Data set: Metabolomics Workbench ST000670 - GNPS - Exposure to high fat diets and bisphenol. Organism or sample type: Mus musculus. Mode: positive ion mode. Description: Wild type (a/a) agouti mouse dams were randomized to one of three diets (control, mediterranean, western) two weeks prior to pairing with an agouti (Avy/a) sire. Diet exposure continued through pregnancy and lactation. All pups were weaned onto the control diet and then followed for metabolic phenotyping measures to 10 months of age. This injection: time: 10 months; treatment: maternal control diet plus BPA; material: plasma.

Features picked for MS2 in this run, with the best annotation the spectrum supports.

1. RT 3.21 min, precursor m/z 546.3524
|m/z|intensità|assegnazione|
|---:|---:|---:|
|104.1070|4.9|C5H14NO+|
|184.0718|4.6||
|413.2599|4.5||
|459.2544|6.3||
|485.2658|4.9||
|487.2798|35.4|C23H45NaO7P+ loss of C3H9N|
|496.3418|10.4|C24H51NO7P+ loss of C2H3Na|
|518.3270|11.4||
|544.3387|20.8||
|546.3514|100.0|precursor|
-> Ion C26H54NNaO7P+, likely [M+Na]+ of C26H54NO7P; structure open. Likely class: Glycerophospholipids. (p = 0.95)

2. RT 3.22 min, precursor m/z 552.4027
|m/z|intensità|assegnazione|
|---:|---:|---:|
|104.1063|2.3|C5H14NO+|
|124.9982|1.5||
|184.0723|29.3|C9H12O4+•|
|369.3389|1.0||
|487.2818|9.4||
|534.3919|5.0|C28H57NO6P+ loss of H2O|
|544.3379|1.3||
|546.3547|18.2||
|550.6467|1.5||
|552.4039|100.0|precursor|
-> Lipid: LPC 20:0 (C28H58NO7P, [M+H]+). The spectrum gives chain length, not branching or attachment site.

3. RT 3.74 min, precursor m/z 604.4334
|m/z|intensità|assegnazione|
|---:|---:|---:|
|184.0731|16.1|C5H15NO4P+|
|214.2543|1.4|C14H32N+|
|381.2987|1.8|C23H41O4+|
|383.3268|2.2||
|423.2933|1.6||
|423.3123|1.5||
|423.3448|20.1||
|428.3470|1.6||
|586.4242|6.6|C32H61NO6P+ loss of H2O|
|604.4338|100.0|precursor|
-> [M+H]+ of LPC 24:2, C32H62NO7P (rule-based lipid annotation).

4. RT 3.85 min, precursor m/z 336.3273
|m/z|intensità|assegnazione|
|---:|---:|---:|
|55.0565|3.8||
|69.0707|4.1|C5H9+|
|81.0707|4.4|C6H9+|
|83.0865|3.3|C6H11+|
|95.0855|5.0|C7H11+|
|135.1165|4.3|C10H15+|
|149.1313|3.2||
|301.2879|14.1|C22H37+ loss of H2O + NH3|
|319.2987|56.3|C22H39O+ loss of NH3|
|336.3253|100.0|precursor|
-> Ion formula C22H42NO+; adduct and structure open. (p = 0.98)

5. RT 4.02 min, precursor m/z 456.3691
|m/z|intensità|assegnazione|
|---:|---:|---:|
|312.3260|45.0|C20H42NO+|
|315.3044|16.3|C23H39+|
|333.3154|42.2|C23H41O+|
|335.3316|7.1|C23H43O+|
|351.3258|50.0|C23H43O2+|
|361.3100|16.6|C24H41O2+ loss of C2H9NO3|
|395.3515|8.4|C25H47O3+ loss of CH3NO2|
|421.3321|7.1|C26H45O4+ loss of H2O + NH3|
|439.3412|100.0|C26H47O5+ loss of NH3|
|456.3683|46.9|precursor|
-> Ion formula C26H50NO5+; adduct and structure open. (p = 0.99)

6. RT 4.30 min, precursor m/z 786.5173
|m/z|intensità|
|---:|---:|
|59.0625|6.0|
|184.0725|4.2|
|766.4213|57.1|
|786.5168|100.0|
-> Unassigned.

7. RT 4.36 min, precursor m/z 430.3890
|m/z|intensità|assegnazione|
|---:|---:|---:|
|57.0716|0.7||
|71.0863|0.7|C5H11+|
|156.1381|5.1|C9H18NO+|
|174.1481|18.2|C9H20NO2+|
|297.2786|16.5|C19H37O2+|
|395.3528|1.2|C25H47O3+ loss of H2O + NH3|
|412.3714|0.7||
|413.2907|0.6||
|413.3605|2.3||
|430.3896|100.0|precursor|
-> Ion formula C25H52NO4+; adduct and structure open. Likely class: Fatty Acyls. (p = 1.00)

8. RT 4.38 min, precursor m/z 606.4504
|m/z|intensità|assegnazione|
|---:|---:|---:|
|104.1073|1.3|C5H14NO+|
|184.0726|11.3|C5H15NO4P+|
|334.2414|4.8||
|352.2516|5.0||
|543.3423|1.7||
|570.4536|1.6||
|588.4543|10.2||
|602.4170|4.2||
|604.5181|0.8||
|606.4517|100.0|precursor|
-> Fragments are those of a lysophosphatidylcholine. Mass fits LPC 24:1, C32H64NO7P, as [M+H]+.

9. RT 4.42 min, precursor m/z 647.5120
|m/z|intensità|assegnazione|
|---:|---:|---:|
|184.0728|65.4|C5H15NO4P+|
|569.3580|11.6||
|610.4422|4.5||
|611.4392|2.0||
|628.4432|53.6||
|629.5134|2.1||
|647.5112|100.0|precursor|
-> Fragments are those of a sphingomyelin. Mass fits SM 30:1;O2, C35H71N2O6P, as [M+H]+.

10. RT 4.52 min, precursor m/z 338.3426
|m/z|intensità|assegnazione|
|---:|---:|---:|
|55.0569|3.1||
|57.0723|3.5||
|69.0714|4.8||
|83.0869|4.3||
|97.1022|3.7|C7H13+|
|135.1167|4.5|C10H15+|
|149.1326|3.6|C11H17+|
|303.3045|13.6|C22H39+ loss of H2O + NH3|
|321.3155|23.4|C22H41O+ loss of NH3|
|338.3421|100.0|precursor|
-> Ion formula C22H44NO+; adduct and structure open. (p = 1.00)

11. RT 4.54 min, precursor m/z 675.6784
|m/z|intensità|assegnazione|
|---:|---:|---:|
|303.3051|9.7|C22H39+|
|321.3160|21.2|C22H41O+|
|338.3417|100.0|C22H44NO+|
|675.6743|33.2|precursor|
-> Ion formula C44H87N2O2+; adduct and structure open. Likely class: Fatty Acyls. (p = 0.98)

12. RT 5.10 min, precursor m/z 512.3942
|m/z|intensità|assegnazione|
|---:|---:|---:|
|125.0594|15.9|C7H9O2+|
|375.3264|32.7|C25H43O2+|
|389.3418|17.0|C26H45O2+|
|391.3555|21.1|C26H47O2+|
|407.3524|59.8|C26H47O3+|
|417.3347|23.7|C27H45O3+ loss of C2H9NO3|
|421.3661|12.4|C27H49O3+ loss of C2H5NO3|
|435.3477|85.4|C27H47O4+ loss of C2H7NO2|
|495.3661|29.8|C29H51O6+ loss of NH3|
|512.3983|100.0|precursor|
-> Ion C29H54NO6+, likely [M+NH4]+ of C29H50O6; structure open. (p = 0.94)

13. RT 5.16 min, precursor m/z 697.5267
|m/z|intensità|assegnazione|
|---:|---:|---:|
|514.4594|18.4|C32H61NNaO2+|
|638.4517|29.2|C34H66NNaO6P+ loss of C3H9N|
|656.1721|0.9||
|697.5259|100.0|precursor|
-> [M+Na]+ of SM 32:1;O2, C37H75N2O6P. (p = 0.95)

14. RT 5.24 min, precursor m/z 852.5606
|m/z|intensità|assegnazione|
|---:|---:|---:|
|575.5030|100.0|C37H67O4+|
|780.5540|4.2||
|798.5618|14.9||
|835.5312|12.1|C43H80O13P+ loss of NH3|
|852.5564|15.1|precursor|
-> Lipid: PI 34:2 (C43H79O13P, [M+NH4]+).

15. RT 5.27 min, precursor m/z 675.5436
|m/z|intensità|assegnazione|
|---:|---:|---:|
|184.0733|48.5|C5H15NO4P+|
|616.1758|17.4||
|617.1805|1.5||
|675.5440|100.0|precursor|
-> SM 32:1;O2, C37H75N2O6P, [M+H]+; sphingomyelin by its class-specific fragments.

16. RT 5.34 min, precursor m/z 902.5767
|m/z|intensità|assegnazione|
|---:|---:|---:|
|339.2899|4.8|C21H39O3+|
|625.5201|100.0||
|885.5501|13.4|C47H82O13P+ loss of NH3|
|902.5756|14.0|precursor|
-> Ion C47H85NO13P+, likely [M+NH4]+ of C47H81O13P; structure open. Likely class: Glycerophospholipids. (p = 1.00)

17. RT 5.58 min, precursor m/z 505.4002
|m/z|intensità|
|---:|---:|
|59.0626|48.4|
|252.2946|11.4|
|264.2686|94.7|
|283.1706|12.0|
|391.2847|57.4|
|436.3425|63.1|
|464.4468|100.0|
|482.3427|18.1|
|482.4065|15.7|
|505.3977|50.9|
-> No confident match or formula.

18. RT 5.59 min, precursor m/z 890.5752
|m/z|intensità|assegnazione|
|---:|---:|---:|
|327.2885|5.7|C20H39O3+|
|593.4562|5.4|C32H66O7P+|
|613.5185|100.0|C40H69O4+|
|617.4501|3.4||
|717.4431|4.9||
|776.5207|24.1||
|800.5216|17.2|C46H75NO8P+ loss of H10O5|
|800.5725|9.5||
|873.5470|17.4|C46H82O13P+ loss of NH3|
|890.5722|21.0|precursor|
-> phosphatidylinositol; PI 37:4; C46H81O13P; [M+NH4]+.

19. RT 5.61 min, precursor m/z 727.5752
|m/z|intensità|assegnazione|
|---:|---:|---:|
|184.0735|42.5|C5H15NO4P+|
|557.1630|4.1||
|616.1772|23.8||
|668.4457|3.4||
|676.2402|2.2||
|727.5745|100.0|precursor|
-> [M+H]+ of SM 36:3;O2, C41H79N2O6P (rule-based lipid annotation).

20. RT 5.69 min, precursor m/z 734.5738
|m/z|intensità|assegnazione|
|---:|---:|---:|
|184.0728|6.4||
|282.2780|7.7|C18H36NO+|
|439.2037|6.1||
|495.2685|4.6||
|536.5023|7.2|C34H66NO3+|
|551.3262|8.7||
|554.5140|42.4|C34H68NO4+|
|572.5240|100.0|C34H70NO5+|
|609.3805|7.4||
|734.5734|58.2|precursor|
-> Tentative: HexCer 34:0;O4 (C40H79NO10, [M+H]+). Compound class: hexosylceramide.

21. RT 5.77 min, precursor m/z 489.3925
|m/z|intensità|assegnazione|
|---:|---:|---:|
|131.0850|5.5|C10H11+|
|137.0958|3.6|C9H13O+|
|149.0952|4.6||
|165.0905|5.0|C10H13O2+|
|177.0905|16.3|C11H13O2+|
|191.1422|4.5||
|373.3097|3.3|C25H41O2+|
|401.3770|3.5|C28H49O+ loss of C3H4O3|
|429.3727|73.6|C29H49O2+ loss of C2H4O2|
|489.3926|100.0|precursor|
-> Ion formula C31H53O4+; adduct and structure open. (p = 0.98)

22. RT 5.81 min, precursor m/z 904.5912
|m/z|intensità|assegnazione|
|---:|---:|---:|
|341.3055|5.5|C21H41O3+|
|627.5342|100.0|C41H71O4+|
|887.5660|15.0|C47H84O13P+ loss of NH3|
|904.5930|13.3|precursor|
-> [M+NH4]+ of PI 38:4, C47H83O13P (rule-based lipid annotation).

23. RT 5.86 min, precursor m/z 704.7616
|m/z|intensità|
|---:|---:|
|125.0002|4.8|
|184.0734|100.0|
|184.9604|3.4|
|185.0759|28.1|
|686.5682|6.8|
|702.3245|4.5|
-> No confident match or formula.

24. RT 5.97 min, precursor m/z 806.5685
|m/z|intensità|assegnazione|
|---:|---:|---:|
|124.9998|1.6|C2H6O4P+|
|184.0732|34.7|C5H15NO4P+|
|184.9603|1.4||
|520.3395|1.0||
|803.9871|4.3||
|806.5662|100.0|precursor|
-> [M+H]+ of PC 38:6, C46H80NO8P (rule-based lipid annotation).

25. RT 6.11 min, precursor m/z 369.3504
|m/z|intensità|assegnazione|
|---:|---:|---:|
|133.1009|9.1|C10H13+|
|135.1171|12.8|C10H15+|
|147.1170|19.1|C11H15+|
|149.1328|6.0|C11H17+|
|161.1321|11.4|C12H17+|
|175.1473|7.8||
|203.1753|6.1||
|243.2084|6.6||
|287.2755|8.8||
|369.3532|100.0|precursor|
-> Ion formula C27H45+; adduct and structure open. Likely class: Steroids and steroid derivatives. (p = 1.00)

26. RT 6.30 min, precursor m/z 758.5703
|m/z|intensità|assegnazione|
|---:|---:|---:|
|86.0973|1.9|C5H12N+|
|124.9996|4.4|C2H6O4P+|
|184.0723|39.6|C9H12O4+•|
|184.8575|4.7||
|184.9582|3.5||
|185.0631|4.0||
|185.1663|3.1||
|496.3378|4.1|C24H51NO7P+|
|756.1407|11.3||
|758.5617|100.0|precursor|
-> Level 3: PC 34:2 | C42H80NO8P | [M+H]+.

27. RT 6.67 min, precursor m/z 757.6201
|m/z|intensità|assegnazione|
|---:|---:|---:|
|184.0731|42.2|C5H15NO4P+|
|574.4883|2.4||
|698.4794|4.0||
|757.6188|100.0|precursor|
-> Fragments are those of a sphingomyelin. Mass fits SM 38:2;O2, C43H85N2O6P, as [M+H]+.

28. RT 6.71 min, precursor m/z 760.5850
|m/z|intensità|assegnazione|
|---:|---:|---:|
|125.0001|4.7|C2H6O4P+|
|184.0727|43.8|C5H15NO4P+|
|184.8586|4.5||
|184.9585|2.8||
|185.0640|4.2||
|185.1668|3.1||
|496.3388|4.7|C24H51NO7P+|
|577.5165|2.1||
|758.1500|12.6||
|760.5776|100.0|precursor|
-> Fragments are those of a phosphatidylcholine. Mass fits PC 34:1, C42H82NO8P, as [M+H]+.

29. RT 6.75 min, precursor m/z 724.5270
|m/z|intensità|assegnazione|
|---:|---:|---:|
|203.1790|1.6||
|266.2853|1.6||
|269.2273|1.6||
|279.2680|1.8|C19H35O+|
|361.2736|41.6|C23H37O3+|
|364.2603|22.5|C18H39NO4P+|
|484.2816|3.7|C25H43NO6P+|
|583.5075|11.1|C39H67O3+|
|706.5145|2.0|C41H73NO6P+ loss of H2O|
|724.5272|100.0|precursor|
-> Ion formula C41H75NO7P+; adduct and structure open. (p = 1.00)

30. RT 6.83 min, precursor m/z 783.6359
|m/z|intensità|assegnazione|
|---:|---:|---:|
|184.0737|98.0|C5H15NO4P+|
|185.0760|7.2||
|600.5057|6.0||
|724.4958|9.7||
|763.5948|12.8||
|783.6281|100.0||
-> Lipid: SM 40:3;O2 (C45H87N2O6P, [M+H]+).

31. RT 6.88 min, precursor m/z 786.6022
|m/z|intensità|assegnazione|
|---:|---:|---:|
|86.0977|1.4||
|125.0001|3.3|C2H6O4P+|
|184.0731|39.7|C5H15NO4P+|
|184.8636|2.0||
|184.9595|3.1||
|185.0654|2.7||
|185.1671|2.5||
|524.3705|2.4|C26H55NO7P+|
|784.0814|8.5||
|786.5951|100.0|precursor|
-> Fragments are those of a phosphatidylcholine. Mass fits PC 36:2, C44H84NO8P, as [M+H]+.

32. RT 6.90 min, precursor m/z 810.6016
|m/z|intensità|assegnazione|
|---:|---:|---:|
|124.9999|3.2|C2H6O4P+|
|184.0728|34.5|C5H15NO4P+|
|184.8624|2.0||
|184.9588|2.7||
|185.0645|2.9||
|185.1669|2.3||
|524.3702|3.3|C26H55NO7P+|
|526.3273|1.4|C28H49NO6P+|
|808.0046|10.7||
|810.5940|100.0|precursor|
-> Lipid: PC 38:4 (C46H84NO8P, [M+H]+). Sum composition; the individual chains are not resolved.

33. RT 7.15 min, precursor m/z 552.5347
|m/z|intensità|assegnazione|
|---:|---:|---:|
|252.2690|11.4|C17H34N+|
|264.2687|100.0|C18H34N+|
|282.2797|17.8|C18H36NO+|
|504.5136|4.8|C34H66NO+ loss of CH4O2|
|516.5142|15.7|C35H66NO+ loss of 2 H2O|
|534.5234|83.6|C35H68NO2+ loss of H2O|
|552.5351|20.0|precursor|
-> ceramide; Cer 18:1;O2/17:0; C35H69NO3; [M+H]+.

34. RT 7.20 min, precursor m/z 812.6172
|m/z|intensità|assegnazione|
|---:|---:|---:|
|125.0001|2.3|C2H6O4P+|
|184.0733|38.9|C5H15NO4P+|
|184.9604|2.1||
|185.0703|2.0||
|185.1674|1.2||
|524.3700|1.9|C26H55NO7P+|
|810.0129|6.9||
|810.5989|1.6||
|812.6119|100.0|precursor|
-> PC 38:3, C46H86NO8P, [M+H]+; phosphatidylcholine by its class-specific fragments. Sum composition; the individual chains are not resolved.

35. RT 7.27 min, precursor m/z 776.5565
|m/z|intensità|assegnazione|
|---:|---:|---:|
|184.0736|7.0|C5H15NO4P+|
|294.3144|1.2||
|307.2992|1.3||
|385.2744|36.9|C25H37O3+|
|392.2928|16.3|C20H43NO4P+|
|508.2821|2.3|C27H43NO6P+|
|635.5394|9.3||
|762.5980|6.6||
|776.5601|100.0|precursor|
-> Ion formula C45H79NO7P+; adduct and structure open. Likely class: Glycerophospholipids. (p = 1.00)

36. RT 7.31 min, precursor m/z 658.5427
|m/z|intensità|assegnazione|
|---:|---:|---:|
|223.0518|15.6||
|279.1147|44.1||
|287.2371|11.2|C20H31O+|
|335.1748|9.6|C18H25NO5+•|
|337.2742|95.2|C21H37O3+|
|361.2735|14.4|C23H37O3+|
|605.3149|88.5||
|623.5063|23.0|C41H67O4+ loss of H2O + NH3|
|641.5142|34.0|C41H69O5+ loss of NH3|
|658.5389|100.0|precursor|
-> diacylglycerol; DG 18:2_20:4; C41H68O5; [M+NH4]+. Double-bond positions are not determined.

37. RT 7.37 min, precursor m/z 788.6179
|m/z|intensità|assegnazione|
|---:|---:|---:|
|86.0977|1.4||
|125.0000|3.4|C2H6O4P+|
|184.0729|40.4|C5H15NO4P+|
|184.8629|2.2||
|184.9592|3.3||
|185.0661|3.3||
|185.1674|2.6||
|524.3698|3.0|C26H55NO7P+|
|786.0913|9.7||
|788.6108|100.0|precursor|
-> Lipid: PC 36:1 (C44H86NO8P, [M+H]+).

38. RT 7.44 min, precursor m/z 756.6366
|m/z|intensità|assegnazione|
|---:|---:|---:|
|184.0724|4.3||
|264.2678|18.8|C18H34N+|
|558.5600|8.5|C38H72NO+|
|576.5703|29.0|C38H74NO2+|
|594.5817|4.4|C38H76NO3+|
|613.5541|100.0|C41H73O3+|
|614.5592|13.8||
|615.5618|97.2||
|738.6230|61.0|C44H84NO7+ loss of H2O|
|754.5724|47.4||
-> [M+H]+ of HexCer 38:1;O2, C44H85NO8. (p = 0.98)
